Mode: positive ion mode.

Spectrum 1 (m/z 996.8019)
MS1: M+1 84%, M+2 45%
(651.536,91) (C43H71O4+)
(131.086,55) (C10H11+)
(121.101,50) (C9H13+)
(119.086,44) (C9H11+)
(117.071,46) (C9H9+)
(109.102,53) (C8H13+)
(105.070,53) (C8H9+)
(95.086,94) (C7H11+)
(93.070,62) (C7H9+)
(91.055,75) (C7H7+)
(83.086,49) (C6H11+)
(81.071,100) (C6H9+)
(79.055,54) (C6H7+)
(69.070,48) (C5H9+)
Annotation: Level 3: TG 62:12 | C65H102O6 | [M+NH4]+. Only the total of carbons and double bonds is known. RT = 849 s

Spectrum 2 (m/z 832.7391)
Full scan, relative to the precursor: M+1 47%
(573.488,100) (C37H65O4+)
(561.487,64)
(559.475,51) (C36H63O4+)
(537.487,68)
(535.474,78) (C34H63O4+)
(121.102,31) (C9H13+)
(109.101,65) (C8H13+)
(97.102,33) (C7H13+)
(95.086,92) (C7H11+)
(93.070,34) (C7H9+)
(83.086,54) (C6H11+)
(81.071,92) (C6H9+)
(69.071,56) (C5H9+)
(67.055,44) (C5H7+)
Annotation: Lipid: TG 49:3 (C52H94O6, [M+NH4]+). RT = 853 s

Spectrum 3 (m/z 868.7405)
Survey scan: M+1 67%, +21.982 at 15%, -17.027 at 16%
(595.474,56) (C39H63O4+)
(573.490,100) (C37H65O4+)
(523.473,73) (C33H63O4+)
(261.222,45) (C18H29O+)
(135.117,38) (C10H15+)
(121.102,55) (C9H13+)
(109.102,64) (C8H13+)
(95.086,92) (C7H11+)
(93.071,42) (C7H9+)
(83.086,39) (C6H11+)
(81.071,91) (C6H9+)
(71.086,64) (C5H11+)
(69.071,39) (C5H9+)
(67.055,48) (C5H7+)
Annotation: Level 3: TG 52:6 | C55H94O6 | [M+NH4]+. Only the total of carbons and double bonds is known. RT = 858 s

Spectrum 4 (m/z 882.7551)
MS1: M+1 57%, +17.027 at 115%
(563.505,50) (C36H67O4+)
(537.488,44) (C34H65O4+)
(121.102,36) (C9H13+)
(119.086,29) (C9H11+)
(109.102,59) (C8H13+)
(97.102,39) (C7H13+)
(95.086,100) (C7H11+)
(93.071,35) (C7H9+)
(83.086,42) (C6H11+)
(81.071,73) (C6H9+)
(79.055,29) (C6H7+)
(71.086,43) (C5H11+)
(69.071,43) (C5H9+)
(67.055,52) (C5H7+)
Annotation: Ion C56H100NO6+, likely [M+NH4]+ of C56H96O6; structure open. Class: Glycerolipids. (p = 0.94). RT = 859 s

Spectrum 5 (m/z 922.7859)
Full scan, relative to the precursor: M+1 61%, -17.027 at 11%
(627.536,75) (C41H71O4+)
(623.503,39) (C41H67O4+)
(135.117,37) (C10H15+)
(121.102,54) (C9H13+)
(119.086,32) (C9H11+)
(109.101,49) (C8H13+)
(107.086,54) (C8H11+)
(95.086,94) (C7H11+)
(93.070,63) (C7H9+)
(83.086,52) (C6H11+)
(81.071,100) (C6H9+)
(79.055,32) (C6H7+)
(69.071,45) (C5H9+)
(67.055,69) (C5H7+)
Annotation: Level 3: TG 56:7 | C59H100O6 | [M+NH4]+. RT = 861 s

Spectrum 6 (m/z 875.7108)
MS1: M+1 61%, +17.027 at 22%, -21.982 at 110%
(875.712,100) (C55H96NaO6+ (precursor))
(619.469,13) (C39H64NaO4+)
(599.503,9)
(597.487,8) (C37H66NaO4+)
(595.466,6)
(593.455,9) (C37H62NaO4+)
(577.523,5) (C37H69O4+)
(121.102,5) (C9H13+)
(109.102,4) (C8H13+)
(95.086,9) (C7H11+)
(93.071,4) (C7H9+)
(83.086,5) (C6H11+)
(81.071,8) (C6H9+)
(67.055,6) (C5H7+)
Annotation: Tentative composition C55H96NaO6+. RT = 861 s

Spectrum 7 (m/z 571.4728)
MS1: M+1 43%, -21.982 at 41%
(571.474,84) (C35H64NaO4+ (precursor))
(215.193,61)
(121.102,54) (C9H13+)
(119.086,48) (C9H11+)
(109.102,52) (C8H13+)
(95.086,90) (C7H11+)
(93.070,56) (C7H9+)
(91.055,53) (C7H7+)
(83.086,46) (C6H11+)
(81.071,100) (C6H9+)
(71.086,52) (C5H11+)
(69.071,49) (C5H9+)
(67.055,69) (C5H7+)
(57.071,64) (C4H9+)
Annotation: Ion formula C35H64NaO4+; adduct and structure open. This ion alone may not settle the call. (p = 0.93). RT = 862 s

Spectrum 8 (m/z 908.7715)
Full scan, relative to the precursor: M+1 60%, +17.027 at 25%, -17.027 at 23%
(589.520,31) (C38H69O4+)
(563.504,100) (C36H67O4+)
(121.102,40) (C9H13+)
(119.086,27) (C9H11+)
(109.102,61) (C8H13+)
(97.102,30) (C7H13+)
(95.086,86) (C7H11+)
(93.071,34) (C7H9+)
(91.055,27) (C7H7+)
(83.086,43) (C6H11+)
(81.071,75) (C6H9+)
(71.086,41) (C5H11+)
(69.071,33) (C5H9+)
(67.055,49) (C5H7+)
Annotation: [M+NH4]+ of TG 55:7, C58H98O6 (rule-based lipid annotation). Only the total of carbons and double bonds is known. RT = 863 s

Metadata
Organism: Danio rerio
Mass spectrometer: Thermo Q Exactive HF-X Orbitrap
Material: muscle
Genotype: tango2 mutant
Method: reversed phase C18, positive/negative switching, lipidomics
Time: 4 weeks
Run details: chromatography: Reversed phase; ACQUITY UPLC BEH C18 (100 x 2.1mm,1.7um)
Study: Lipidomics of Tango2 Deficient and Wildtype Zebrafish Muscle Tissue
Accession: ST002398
